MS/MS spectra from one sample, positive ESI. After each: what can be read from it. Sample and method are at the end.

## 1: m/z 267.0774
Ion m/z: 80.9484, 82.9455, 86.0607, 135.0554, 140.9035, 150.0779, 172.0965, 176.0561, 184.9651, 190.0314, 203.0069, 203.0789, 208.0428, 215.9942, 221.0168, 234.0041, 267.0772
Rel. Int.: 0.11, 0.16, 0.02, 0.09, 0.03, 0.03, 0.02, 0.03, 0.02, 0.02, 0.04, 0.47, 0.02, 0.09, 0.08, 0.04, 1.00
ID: Likely formula C10H16N2O3S ([M+Na]+, ion C10H16N2NaO3S+). Likely class: Carboxylic acids and derivatives. Another ion of the same compound would help confirm this. tR 1.1 min.
Peak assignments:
- 267.0772: C10H16N2NaO3S+ (precursor)
- 208.0428: C10H10NO2S+ (H6NNaO lost)
- 203.0789: C9H12N2NaO2+ (CH4OS lost)
- 190.0314: C10H8NOS+ (H8NNaO2 lost)
- 172.0965: C8H14NO3+ (C2H2NNaS lost)
- 135.0554: C7H7N2O+
- 86.0607: C4H8NO+

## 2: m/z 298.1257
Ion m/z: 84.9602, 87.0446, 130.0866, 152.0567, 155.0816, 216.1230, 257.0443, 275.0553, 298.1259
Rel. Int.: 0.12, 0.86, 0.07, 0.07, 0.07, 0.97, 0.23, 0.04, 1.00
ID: Likely formula C12H21NO6 ([M+Na]+, ion C12H21NNaO6+). tR 1.1 min.
Chance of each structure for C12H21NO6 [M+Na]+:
- 2-[bis(2-acetyloxyethyl)amino]ethyl acetate, CC(=O)OCCN(CCOC(C)=O)CCOC(C)=O (47%)
- other (53%)
Peak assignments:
- 298.1259: C12H21NNaO6+ (precursor)
- 216.1230: C10H18NO4+ (C2H3NaO2 lost)
- 130.0866: C6H12NO2+
- 87.0446: C4H7O2+

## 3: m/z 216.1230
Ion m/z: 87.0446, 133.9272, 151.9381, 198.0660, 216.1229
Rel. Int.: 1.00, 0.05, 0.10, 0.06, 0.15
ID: The ion is C10H18NO4+. tR 1.2 min.
Peak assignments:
- 216.1229: C10H18NO4+ (precursor)
- 87.0446: C4H7O2+

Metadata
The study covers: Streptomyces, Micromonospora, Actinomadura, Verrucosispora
Acquired on: Q Exactive
Run details: extract: ethyl acetate; material: bacterial culture crude extract; method: Q Exactive, C18, positive mode; strain: PTE-016; time: 7 days; medium: medium A1
Dataset: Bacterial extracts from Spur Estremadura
